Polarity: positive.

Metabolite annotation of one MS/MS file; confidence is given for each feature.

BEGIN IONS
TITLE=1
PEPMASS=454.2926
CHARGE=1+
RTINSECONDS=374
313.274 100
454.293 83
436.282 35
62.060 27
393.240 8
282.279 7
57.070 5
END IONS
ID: LPE 16:0, C21H44NO7P, [M+H]+; lysophosphatidylethanolamine by its class-specific fragments.
Annotated peaks: m/z 57.070 C4H9+ | m/z 62.060 C2H8NO+ | m/z 282.279 C18H36NO+ | m/z 313.274 C19H37O3+ | m/z 393.240 C19H38O6P+ (C2H7NO lost) | m/z 436.282 C21H43NO6P+ (H2O lost) | m/z 454.293 C21H45NO7P+ precursor

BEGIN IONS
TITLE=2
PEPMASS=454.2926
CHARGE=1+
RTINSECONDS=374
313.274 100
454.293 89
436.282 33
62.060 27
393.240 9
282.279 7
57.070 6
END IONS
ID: [M+H]+ of LPE 16:0, C21H44NO7P (rule-based lipid annotation).
Annotated peaks: m/z 57.070 C4H9+ | m/z 62.060 C2H8NO+ | m/z 282.279 C18H36NO+ | m/z 313.274 C19H37O3+ | m/z 393.240 C19H38O6P+ (C2H7NO lost) | m/z 436.282 C21H43NO6P+ (H2O lost) | m/z 454.293 C21H45NO7P+ precursor

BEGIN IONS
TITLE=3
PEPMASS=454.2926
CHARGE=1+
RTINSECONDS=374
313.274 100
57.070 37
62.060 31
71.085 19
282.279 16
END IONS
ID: Lipid: LPE 16:0 (C21H44NO7P, [M+H]+).
Annotated peaks: m/z 57.070 C4H9+ | m/z 62.060 C2H8NO+ | m/z 71.085 C5H11+ | m/z 282.279 C18H36NO+ | m/z 313.274 C19H37O3+

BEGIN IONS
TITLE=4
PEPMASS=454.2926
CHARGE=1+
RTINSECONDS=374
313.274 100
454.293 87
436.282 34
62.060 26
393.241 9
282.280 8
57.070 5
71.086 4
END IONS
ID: [M+H]+ of LPE 16:0, C21H44NO7P (rule-based lipid annotation).
Annotated peaks: m/z 57.070 C4H9+ | m/z 62.060 C2H8NO+ | m/z 71.086 C5H11+ | m/z 282.280 C18H36NO+ | m/z 313.274 C19H37O3+ | m/z 393.241 C19H38O6P+ (C2H7NO lost) | m/z 436.282 C21H43NO6P+ (H2O lost) | m/z 454.293 C21H45NO7P+ precursor

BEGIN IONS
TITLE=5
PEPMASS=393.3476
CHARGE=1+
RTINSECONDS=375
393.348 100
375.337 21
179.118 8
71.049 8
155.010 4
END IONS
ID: The ion is C24H45N2O2+. Confidence 0.92.
Annotated peaks: m/z 71.049 C4H7O+ | m/z 179.118 C10H15N2O+ | m/z 375.337 C24H43N2O+ (H2O lost) | m/z 393.348 C24H45N2O2+ precursor

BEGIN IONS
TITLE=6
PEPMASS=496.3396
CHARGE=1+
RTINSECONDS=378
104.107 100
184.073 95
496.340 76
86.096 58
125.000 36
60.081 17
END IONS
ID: [M+H]+ of LPC 16:0, C24H50NO7P (rule-based lipid annotation).
Annotated peaks: m/z 60.081 C3H10N+ | m/z 86.096 C5H12N+ | m/z 104.107 C5H14NO+ | m/z 125.000 C2H6O4P+ | m/z 184.073 C5H15NO4P+ | m/z 496.340 C24H51NO7P+ precursor

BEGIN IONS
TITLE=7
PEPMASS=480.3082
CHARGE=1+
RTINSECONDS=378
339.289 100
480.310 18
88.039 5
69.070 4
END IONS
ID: Level 3: LPE 18:1 | C23H46NO7P | [M+H]+.
Annotated peaks: m/z 69.070 C5H9+ | m/z 88.039 C3H6NO2+ | m/z 339.289 C21H39O3+ | m/z 480.310 C23H47NO7P+ precursor

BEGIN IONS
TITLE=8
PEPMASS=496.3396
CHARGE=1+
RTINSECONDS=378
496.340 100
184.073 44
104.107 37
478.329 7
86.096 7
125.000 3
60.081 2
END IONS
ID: [M+H]+ of LPC 16:0, C24H50NO7P (rule-based lipid annotation).
Annotated peaks: m/z 60.081 C3H10N+ | m/z 86.096 C5H12N+ | m/z 104.107 C5H14NO+ | m/z 125.000 C2H6O4P+ | m/z 184.073 C5H15NO4P+ | m/z 478.329 C24H49NO6P+ (H2O lost) | m/z 496.340 C24H51NO7P+ precursor

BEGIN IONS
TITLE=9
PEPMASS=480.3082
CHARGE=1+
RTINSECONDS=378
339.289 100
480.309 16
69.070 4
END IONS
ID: lysophosphatidylethanolamine; LPE 18:1; C23H46NO7P; [M+H]+.
Annotated peaks: m/z 69.070 C5H9+ | m/z 339.289 C21H39O3+ | m/z 480.309 C23H47NO7P+ precursor

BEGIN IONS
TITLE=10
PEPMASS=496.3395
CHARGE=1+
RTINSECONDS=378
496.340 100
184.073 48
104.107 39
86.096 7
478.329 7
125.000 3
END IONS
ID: Level 3: LPC 16:0 | C24H50NO7P | [M+H]+.
Annotated peaks: m/z 86.096 C5H12N+ | m/z 104.107 C5H14NO+ | m/z 125.000 C2H6O4P+ | m/z 184.073 C5H15NO4P+ | m/z 478.329 C24H49NO6P+ (H2O lost) | m/z 496.340 C24H51NO7P+ precursor

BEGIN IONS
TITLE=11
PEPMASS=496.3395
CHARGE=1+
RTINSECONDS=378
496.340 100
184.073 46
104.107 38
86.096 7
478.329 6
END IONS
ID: The ion is C24H51NO7P+. Likely class: Glycerophospholipids. Confidence 1.00.
Annotated peaks: m/z 86.096 C5H12N+ | m/z 104.107 C5H14NO+ | m/z 184.073 C5H15NO4P+ | m/z 478.329 C24H49NO6P+ (H2O lost) | m/z 496.340 C24H51NO7P+ precursor

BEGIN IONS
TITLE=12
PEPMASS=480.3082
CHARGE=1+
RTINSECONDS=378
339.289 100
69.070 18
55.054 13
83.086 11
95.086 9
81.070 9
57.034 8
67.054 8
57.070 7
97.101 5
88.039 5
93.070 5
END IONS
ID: lysophosphatidylethanolamine; LPE 18:1; C23H46NO7P; [M+H]+.
Annotated peaks: m/z 55.054 C4H7+ | m/z 57.034 C3H5O+ | m/z 57.070 C4H9+ | m/z 67.054 C5H7+ | m/z 69.070 C5H9+ | m/z 81.070 C6H9+ | m/z 83.086 C6H11+ | m/z 88.039 C3H6NO2+ | m/z 93.070 C7H9+ | m/z 95.086 C7H11+ | m/z 97.101 C7H13+ | m/z 339.289 C21H39O3+

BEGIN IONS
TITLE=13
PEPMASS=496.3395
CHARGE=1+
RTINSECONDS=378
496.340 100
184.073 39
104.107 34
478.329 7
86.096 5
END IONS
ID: LPC 16:0, C24H50NO7P, [M+H]+; lysophosphatidylcholine by its class-specific fragments.
Annotated peaks: m/z 86.096 C5H12N+ | m/z 104.107 C5H14NO+ | m/z 184.073 C5H15NO4P+ | m/z 478.329 C24H49NO6P+ (H2O lost) | m/z 496.340 C24H51NO7P+ precursor

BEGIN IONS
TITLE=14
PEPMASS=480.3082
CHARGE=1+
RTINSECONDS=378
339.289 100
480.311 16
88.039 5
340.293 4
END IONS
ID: Lipid: LPE 18:1 (C23H46NO7P, [M+H]+).
Annotated peaks: m/z 88.039 C3H6NO2+ | m/z 339.289 C21H39O3+ | m/z 480.311 C23H47NO7P+ precursor

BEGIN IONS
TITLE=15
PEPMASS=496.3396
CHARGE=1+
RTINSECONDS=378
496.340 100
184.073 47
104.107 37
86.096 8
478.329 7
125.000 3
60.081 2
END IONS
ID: Level 3: LPC 16:0 | C24H50NO7P | [M+H]+.
Annotated peaks: m/z 60.081 C3H10N+ | m/z 86.096 C5H12N+ | m/z 104.107 C5H14NO+ | m/z 125.000 C2H6O4P+ | m/z 184.073 C5H15NO4P+ | m/z 478.329 C24H49NO6P+ (H2O lost) | m/z 496.340 C24H51NO7P+ precursor

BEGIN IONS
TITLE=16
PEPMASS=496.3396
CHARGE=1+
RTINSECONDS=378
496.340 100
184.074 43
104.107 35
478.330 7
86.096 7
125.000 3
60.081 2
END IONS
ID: LPC 16:0, C24H50NO7P, [M+H]+; lysophosphatidylcholine by its class-specific fragments. The spectrum gives chain length, not branching or attachment site.
Annotated peaks: m/z 60.081 C3H10N+ | m/z 86.096 C5H12N+ | m/z 104.107 C5H14NO+ | m/z 125.000 C2H6O4P+ | m/z 184.074 C5H15NO4P+ | m/z 478.330 C24H49NO6P+ (H2O lost) | m/z 496.340 C24H51NO7P+ precursor

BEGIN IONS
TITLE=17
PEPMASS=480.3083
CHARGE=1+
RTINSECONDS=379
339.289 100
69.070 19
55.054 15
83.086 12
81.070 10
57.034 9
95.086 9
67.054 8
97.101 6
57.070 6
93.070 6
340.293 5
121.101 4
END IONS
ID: Level 3: LPE 18:1 | C23H46NO7P | [M+H]+.
Annotated peaks: m/z 55.054 C4H7+ | m/z 57.034 C3H5O+ | m/z 57.070 C4H9+ | m/z 67.054 C5H7+ | m/z 69.070 C5H9+ | m/z 81.070 C6H9+ | m/z 83.086 C6H11+ | m/z 93.070 C7H9+ | m/z 95.086 C7H11+ | m/z 97.101 C7H13+ | m/z 121.101 C9H13+ | m/z 339.289 C21H39O3+

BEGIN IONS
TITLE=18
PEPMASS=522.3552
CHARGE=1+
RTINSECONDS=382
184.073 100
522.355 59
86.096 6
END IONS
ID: lysophosphatidylcholine; LPC 18:1; C26H52NO7P; [M+H]+.
Annotated peaks: m/z 86.096 C5H12N+ | m/z 184.073 C5H15NO4P+ | m/z 522.355 C26H53NO7P+ precursor
